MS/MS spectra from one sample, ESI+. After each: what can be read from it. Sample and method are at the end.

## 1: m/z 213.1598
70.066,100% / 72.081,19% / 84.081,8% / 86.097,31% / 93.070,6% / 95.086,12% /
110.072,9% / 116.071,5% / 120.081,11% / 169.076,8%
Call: Composition C11H21N2O2+; not identified further. Confidence 0.97. Retention 486 s.
Annotated peaks: m/z 120.081 C8H10N+ (C3H11NO2 lost) | m/z 116.071 C5H10NO2+ (C6H11N lost) | m/z 95.086 C7H11+ | m/z 93.070 C7H9+ | m/z 86.097 C5H12N+ | m/z 84.081 C5H10N+ | m/z 72.081 C4H10N+ | m/z 70.066 C4H8N+

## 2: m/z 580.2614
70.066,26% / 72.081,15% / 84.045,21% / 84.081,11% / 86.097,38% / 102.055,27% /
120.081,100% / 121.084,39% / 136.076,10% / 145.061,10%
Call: C26H38N5O10+; most likely C26H37N5O10 as [M+H]+. No structure assigned. Class: Polypeptides. Confidence 0.90. Retention 487 s.
Annotated peaks: m/z 145.061 C5H9N2O3+ | m/z 136.076 C8H10NO+ | m/z 120.081 C8H10N+ | m/z 102.055 C4H8NO2+ | m/z 86.097 C5H12N+ | m/z 84.081 C5H10N+ | m/z 84.045 C4H6NO+ | m/z 72.081 C4H10N+ | m/z 70.066 C4H8N+

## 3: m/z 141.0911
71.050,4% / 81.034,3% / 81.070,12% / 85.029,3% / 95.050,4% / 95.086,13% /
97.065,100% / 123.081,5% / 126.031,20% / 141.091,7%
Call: Composition C8H13O2+; not identified further. Confidence 1.00. Retention 495 s.
Annotated peaks: m/z 141.091 precursor | m/z 123.081 C8H11O+ (H2O lost) | m/z 97.065 C6H9O+ (C2H4O lost) | m/z 95.086 C7H11+ (CH2O2 lost) | m/z 81.070 C6H9+ (C2H4O2 lost) | m/z 71.050 C4H7O+ (C4H6O lost)

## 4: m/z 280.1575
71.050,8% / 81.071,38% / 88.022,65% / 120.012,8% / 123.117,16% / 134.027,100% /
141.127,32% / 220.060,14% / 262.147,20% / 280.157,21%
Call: C12H26NO4S+; most likely C12H25NO4S as [M+H]+. No structure assigned. Confidence 0.75. Retention 500 s.
Annotated peaks: m/z 280.157 precursor | m/z 262.147 C12H24NO3S+ (H2O lost) | m/z 141.127 C9H17O+ | m/z 134.027 C4H8NO2S+ | m/z 123.117 C9H15+ | m/z 120.012 C3H6NO2S+ | m/z 88.022 C3H6NS+ | m/z 81.071 C6H9+ | m/z 71.050 C4H7O+

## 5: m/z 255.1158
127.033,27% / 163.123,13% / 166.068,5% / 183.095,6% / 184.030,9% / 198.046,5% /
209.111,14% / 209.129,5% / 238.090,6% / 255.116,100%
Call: Ion formula probably C12H19N2O2S+. Confidence 0.76. Retention 505 s.
Annotated peaks: m/z 255.116 precursor | m/z 238.090 C12H16NO2S+ (NH3 lost) | m/z 209.129 C11H17N2O2+ (CH2S lost) | m/z 209.111 C11H17N2S+ (CH2O2 lost) | m/z 198.046 C8H10N2O2S+• | m/z 184.030 C7H8N2O2S+• | m/z 183.095 C9H15N2S+ (C3H4O2 lost) | m/z 166.068 C9H12NS+ (C3H7NO2 lost) | m/z 163.123 C10H15N2+ (C2H4O2S lost) | m/z 127.033 C5H7N2S+

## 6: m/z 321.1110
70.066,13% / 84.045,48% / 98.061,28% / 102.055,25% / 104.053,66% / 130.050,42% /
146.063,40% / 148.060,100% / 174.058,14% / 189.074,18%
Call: C12H21N2O6S+; most likely C12H20N2O6S as [M+H]+. No structure assigned. Class: Carboxylic acids and derivatives. Confidence 0.92. Retention 507 s.
Structure candidates for C12H20N2O6S [M+H]+, most likely first: 23% CSCCC(NC(C)=O)C(=O)NC(CCC(=O)O)C(=O)O (in silico) | 77% not listed
Annotated peaks: m/z 174.058 C7H12NO2S+ | m/z 148.060 C5H10NO4+ | m/z 146.063 C6H12NOS+ | m/z 130.050 C5H8NO3+ | m/z 104.053 C4H10NS+ | m/z 102.055 C4H8NO2+ | m/z 98.061 C5H8NO+ | m/z 84.045 C4H6NO+ | m/z 70.066 C4H8N+

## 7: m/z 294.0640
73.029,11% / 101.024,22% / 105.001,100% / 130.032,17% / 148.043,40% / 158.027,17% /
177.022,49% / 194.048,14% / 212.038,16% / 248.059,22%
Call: C10H16NO7S+; most likely C10H15NO7S as [M+H]+. No structure assigned. Class: Carboxylic acids and derivatives. Confidence 1.00. Retention 513 s.
Structure candidates for C10H15NO7S [M+H]+, most likely first: 11% O=C(O)CCSCC(NC(=O)CCC(=O)O)C(=O)O (in silico) | 3% NC(CSCCC(=O)OC(=O)CCC(=O)O)C(=O)O (in silico) | 86% not listed
Annotated peaks: m/z 248.059 C9H14NO5S+ (CH2O2 lost) | m/z 212.038 C9H10NO3S+ (CH6O4 lost) | m/z 194.048 C6H12NO4S+ | m/z 177.022 C6H9O4S+ | m/z 158.027 C6H8NO2S+ | m/z 148.043 C5H10NO2S+ | m/z 130.032 C5H8NOS+ | m/z 105.001 C3H5O2S+ | m/z 101.024 C4H5O3+ | m/z 73.029 C3H5O2+

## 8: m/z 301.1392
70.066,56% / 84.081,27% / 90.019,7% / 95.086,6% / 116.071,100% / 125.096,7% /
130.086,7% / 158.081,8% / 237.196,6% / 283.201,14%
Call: C13H21N2O6+; most likely C13H20N2O6 as [M+H]+. No structure assigned. Class: Carboxylic acids and derivatives. Confidence 0.94. Retention 515 s.
Structure candidates for C13H20N2O6 [M+H]+, most likely first: 7% CCC(C)C(NC(=O)C(=O)O)C(=O)N1CCCC1C(=O)O (in silico) | 4% CC(C)CC(NC(=O)C(=O)O)C(=O)N1CCCC1C(=O)O (in silico) | 89% not listed
Annotated peaks: m/z 158.081 C7H12NO3+ | m/z 130.086 C6H12NO2+ | m/z 125.096 C8H13O+ | m/z 116.071 C5H10NO2+ | m/z 95.086 C7H11+ | m/z 90.019 C2H4NO3+ | m/z 84.081 C5H10N+ | m/z 70.066 C4H8N+

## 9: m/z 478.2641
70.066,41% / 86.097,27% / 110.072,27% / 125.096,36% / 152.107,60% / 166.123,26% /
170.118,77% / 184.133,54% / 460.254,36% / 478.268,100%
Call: Formula only (level 4): C22H39NO10, [M+H]+. Retention 522 s.
Annotated peaks: m/z 478.268 precursor | m/z 460.254 C22H38NO9+ (H2O lost) | m/z 184.133 C10H18NO2+ | m/z 170.118 C9H16NO2+ | m/z 166.123 C10H16NO+ | m/z 152.107 C9H14NO+ | m/z 125.096 C8H13O+ | m/z 86.097 C5H12N+ | m/z 70.066 C4H8N+

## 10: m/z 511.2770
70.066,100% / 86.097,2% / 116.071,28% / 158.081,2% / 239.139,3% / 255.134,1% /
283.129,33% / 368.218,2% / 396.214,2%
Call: No annotation. Retention 529 s.

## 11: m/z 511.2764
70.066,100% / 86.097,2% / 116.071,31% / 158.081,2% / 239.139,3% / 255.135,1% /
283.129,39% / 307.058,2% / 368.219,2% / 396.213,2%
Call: Unassigned. Retention 536 s.

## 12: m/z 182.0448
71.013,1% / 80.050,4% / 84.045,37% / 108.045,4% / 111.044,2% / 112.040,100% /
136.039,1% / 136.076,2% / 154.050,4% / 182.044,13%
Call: Composition C8H8NO4+; not identified further. Confidence 1.00. Retention 537 s.
Annotated peaks: m/z 182.044 precursor | m/z 112.040 C5H6NO2+ (C3H2O2 lost) | m/z 84.045 C4H6NO+ (C4H2O3 lost) | m/z 80.050 C5H6N+

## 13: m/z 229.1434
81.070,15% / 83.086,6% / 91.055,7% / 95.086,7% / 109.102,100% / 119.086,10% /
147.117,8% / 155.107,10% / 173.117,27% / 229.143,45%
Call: C12H21O4+; most likely C12H20O4 as [M+H]+. No structure assigned. Confidence 0.91. Retention 544 s.
Annotated peaks: m/z 229.143 precursor | m/z 173.117 C9H17O3+ (C3H4O lost) | m/z 155.107 C9H15O2+ (C3H6O2 lost) | m/z 147.117 C11H15+ (CH6O4 lost) | m/z 119.086 C9H11+ | m/z 109.102 C8H13+ | m/z 95.086 C7H11+ | m/z 91.055 C7H7+ | m/z 83.086 C6H11+ | m/z 81.070 C6H9+

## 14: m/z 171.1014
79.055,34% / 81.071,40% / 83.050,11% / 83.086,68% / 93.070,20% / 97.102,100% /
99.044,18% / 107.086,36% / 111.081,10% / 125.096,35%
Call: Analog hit: Terrein | CCCC1CC(=O)C(=O)C1=O | [M+H]+ | delta +16.0313 | +CH4. That gives C9H14O3 ([M+H]+). The formula is firmer than the structure. Retention 546 s.
Annotated peaks: m/z 125.096 C8H13O+ (CH2O2 lost) | m/z 111.081 C7H11O+ (C2H4O2 lost) | m/z 107.086 C8H11+ (CH2O2 + H2O lost) | m/z 97.102 C7H13+ (C2H2O3 lost) | m/z 93.070 C7H9+ (C2H6O3 lost) | m/z 83.086 C6H11+ (C3H4O3 lost) | m/z 83.050 C5H7O+ (C4H8O2 lost) | m/z 81.071 C6H9+ (C3H6O3 lost) | m/z 79.055 C6H7+ (C3H8O3 lost)

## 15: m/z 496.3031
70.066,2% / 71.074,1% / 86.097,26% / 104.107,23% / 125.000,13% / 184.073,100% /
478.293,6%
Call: Lipid PC 15:0 (C23H46NO8P, [M+H]+); chains and positions are not fixed. Confidence 0.95. Retention 547 s.
Annotated peaks: m/z 478.293 C23H45NO7P+ (H2O lost) | m/z 184.073 C5H15NO4P+ | m/z 125.000 C2H6O4P+ | m/z 104.107 C5H14NO+ | m/z 86.097 C5H12N+

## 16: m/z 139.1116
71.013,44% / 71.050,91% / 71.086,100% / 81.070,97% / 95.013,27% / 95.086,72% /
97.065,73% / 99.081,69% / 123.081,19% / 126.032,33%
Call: Composition C9H15O+; not identified further. Confidence 0.99. Retention 547 s.
Annotated peaks: m/z 123.081 C8H11O+ (CH4 lost) | m/z 99.081 C6H11O+ (C3H4 lost) | m/z 97.065 C6H9O+ (C3H6 lost) | m/z 95.086 C7H11+ (C2H4O lost) | m/z 81.070 C6H9+ (C3H6O lost) | m/z 71.086 C5H11+ (C4H4O lost) | m/z 71.050 C4H7O+ (C5H8 lost)

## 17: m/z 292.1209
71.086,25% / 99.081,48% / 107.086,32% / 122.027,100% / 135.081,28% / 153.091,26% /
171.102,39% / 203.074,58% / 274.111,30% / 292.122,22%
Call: C12H22NO5S+; most likely C12H21NO5S as [M+H]+. No structure assigned. Class: Carboxylic acids and derivatives. Confidence 0.99. Retention 555 s.
Annotated peaks: m/z 292.122 precursor | m/z 274.111 C12H20NO4S+ (H2O lost) | m/z 203.074 C9H15O3S+ (C3H7NO2 lost) | m/z 171.102 C9H15O3+ | m/z 153.091 C9H13O2+ | m/z 135.081 C9H11O+ | m/z 122.027 C3H8NO2S+ | m/z 107.086 C8H11+ | m/z 99.081 C6H11O+ | m/z 71.086 C5H11+

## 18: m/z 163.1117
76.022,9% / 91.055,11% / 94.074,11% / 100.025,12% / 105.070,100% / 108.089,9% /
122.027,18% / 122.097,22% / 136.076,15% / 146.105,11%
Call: C11H15O+; most likely C11H14O as [M+H]+. No structure assigned. Confidence 0.90. Retention 556 s.
Structure candidates for C11H14O [M+H]+, most likely first: 10% CC1=CC2=CC(=O)CCC2CC1 | 5% 4-(4-Methylphenyl)-2-butanone, CC(=O)CCc1ccc(C)cc1 | 5% Cc1ccc(CC(C)C=O)cc1 | 80% not listed
Annotated peaks: m/z 105.070 C8H9+ (C3H6O lost) | m/z 91.055 C7H7+ (C4H8O lost)

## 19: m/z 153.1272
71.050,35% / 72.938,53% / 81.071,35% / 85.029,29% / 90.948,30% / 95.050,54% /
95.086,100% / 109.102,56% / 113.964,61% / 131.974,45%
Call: Composition C10H17O+; not identified further. Confidence 1.00. Retention 559 s.
Annotated peaks: m/z 109.102 C8H13+ (C2H4O lost) | m/z 95.086 C7H11+ (C3H6O lost) | m/z 95.050 C6H7O+ (C4H10 lost) | m/z 81.071 C6H9+ (C4H8O lost) | m/z 71.050 C4H7O+ (C6H10 lost)

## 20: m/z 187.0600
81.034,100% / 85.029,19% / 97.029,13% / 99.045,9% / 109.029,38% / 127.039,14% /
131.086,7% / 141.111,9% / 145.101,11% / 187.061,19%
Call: Composition C8H11O5+; not identified further. Confidence 1.00. Retention 564 s.
Structure candidates for C8H12O6 [M+H-H2O]+, most likely first: 20% CC(=O)OC1C2OCC(O2)C(O)C1O | 18% CC(=O)OC1C(O)C2COC(O2)C1O | 62% not listed
Annotated peaks: m/z 187.061 precursor | m/z 127.039 C6H7O3+ (C2H4O2 lost) | m/z 109.029 C6H5O2+ (C2H6O3 lost) | m/z 99.045 C5H7O2+ (C3H4O3 lost) | m/z 97.029 C5H5O2+ (C3H6O3 lost) | m/z 85.029 C4H5O2+ | m/z 81.034 C5H5O+

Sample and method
Organism or sample type: Streptomyces clavuligerus
Instrument: Q Exactive
Genotype: wild type
Medium: SY
Extract: PBS
Data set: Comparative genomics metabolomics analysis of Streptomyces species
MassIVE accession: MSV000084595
